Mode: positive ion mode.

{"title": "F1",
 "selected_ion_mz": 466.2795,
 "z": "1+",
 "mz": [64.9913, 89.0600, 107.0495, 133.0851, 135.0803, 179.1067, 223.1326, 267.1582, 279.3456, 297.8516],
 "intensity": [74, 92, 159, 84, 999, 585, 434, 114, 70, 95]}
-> C25H40NO7+; most likely C25H36O7 as [M+NH4]+. No structure assigned. Class: Benzene and substituted derivatives. RT = 6.0 min.
Candidates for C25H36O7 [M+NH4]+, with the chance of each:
  CC(C)(c1ccc(OCCOCCO)cc1)c1ccc(OCCOCCOCCO)cc1 (in silico) (0.21)
  none of these (0.79)
Assigned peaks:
  m/z 267.1582 C15H23O4+ (C10H17NO3 lost)
  m/z 223.1326 C13H19O3+
  m/z 179.1067 C11H15O2+
  m/z 135.0803 C9H11O+
  m/z 107.0495 C7H7O+

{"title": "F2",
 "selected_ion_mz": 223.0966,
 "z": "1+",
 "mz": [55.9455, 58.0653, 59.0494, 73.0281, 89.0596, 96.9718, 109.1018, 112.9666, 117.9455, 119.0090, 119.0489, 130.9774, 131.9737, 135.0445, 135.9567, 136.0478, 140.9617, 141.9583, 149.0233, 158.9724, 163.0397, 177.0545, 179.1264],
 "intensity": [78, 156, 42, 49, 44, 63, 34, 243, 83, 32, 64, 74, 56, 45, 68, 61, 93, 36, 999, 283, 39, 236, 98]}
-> C12H15O4+; most likely C12H14O4 as [M+H]+. No structure assigned. RT = 6.3 min.
Candidates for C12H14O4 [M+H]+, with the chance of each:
  Diethyl phthalate, CCOC(=O)c1ccccc1C(=O)OCC (0.39)
  none of these (0.61)
Assigned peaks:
  m/z 177.0545 C10H9O3+ (C2H6O lost)
  m/z 149.0233 C8H5O3+ (C4H10O lost)
  m/z 135.0445 C8H7O2+ (C4H8O2 lost)
  m/z 119.0489 C8H7O+ (C4H8O3 lost)
  m/z 89.0596 C4H9O2+ (C8H6O2 lost)
  m/z 73.0281 C3H5O2+ (C9H10O2 lost)
  m/z 59.0494 C3H7O+ (C9H8O3 lost)

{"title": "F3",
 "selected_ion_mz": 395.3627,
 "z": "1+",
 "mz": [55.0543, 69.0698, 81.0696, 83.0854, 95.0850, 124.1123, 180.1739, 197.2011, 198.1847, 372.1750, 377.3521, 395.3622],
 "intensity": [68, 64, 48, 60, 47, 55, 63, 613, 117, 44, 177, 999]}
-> Ion formula probably C24H47N2O2+. RT = 6.8 min.
Assigned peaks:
  m/z 395.3622 C24H47N2O2+ precursor
  m/z 377.3521 C24H45N2O+ (H2O lost)
  m/z 198.1847 C12H24NO+ (C12H23NO lost)
  m/z 197.2011 C12H25N2+ (C12H22O2 lost)
  m/z 180.1739 C12H22N+
  m/z 124.1123 C8H14N+
  m/z 95.0850 C7H11+
  m/z 83.0854 C6H11+
  m/z 81.0696 C6H9+
  m/z 69.0698 C5H9+
  m/z 55.0543 C4H7+

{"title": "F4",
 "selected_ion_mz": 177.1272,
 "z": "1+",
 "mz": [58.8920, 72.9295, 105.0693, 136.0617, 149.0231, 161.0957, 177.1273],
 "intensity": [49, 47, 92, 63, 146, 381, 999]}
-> C12H17O+; most likely C12H16O as [M+H]+. No structure assigned. RT = 8.4 min.
Candidates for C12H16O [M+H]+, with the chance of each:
  CC(C)c1ccc(CCC=O)cc1 (0.17)
  1-methoxy-2-(3-methylbut-1-en-2-yl)benzene, C=C(c1ccccc1OC)C(C)C (0.05)
  2-tert-butyl-5,6-dihydro-1-benzofuran, CC(C)(C)c1cc2c(o1)=CCCC=2 (0.05)
  none of these (0.73)
Assigned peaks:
  m/z 177.1273 C12H17O+ precursor
  m/z 161.0957 C11H13O+ (CH4 lost)
  m/z 105.0693 C8H9+ (C4H8O lost)

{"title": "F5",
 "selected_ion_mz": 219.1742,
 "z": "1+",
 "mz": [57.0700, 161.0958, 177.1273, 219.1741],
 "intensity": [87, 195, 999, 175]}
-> The ion is C15H23O+. RT = 8.5 min.
Assigned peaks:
  m/z 219.1741 C15H23O+ precursor
  m/z 177.1273 C12H17O+ (C3H6 lost)
  m/z 161.0958 C11H13O+ (C4H10 lost)
  m/z 57.0700 C4H9+ (C11H14O lost)

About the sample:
Mass spectrometer: Q Exactive
Sample metadata: run type: blank
Project: BAAT knockout mouse metabolome
Keywords: Mouse, bile acid, BAAT
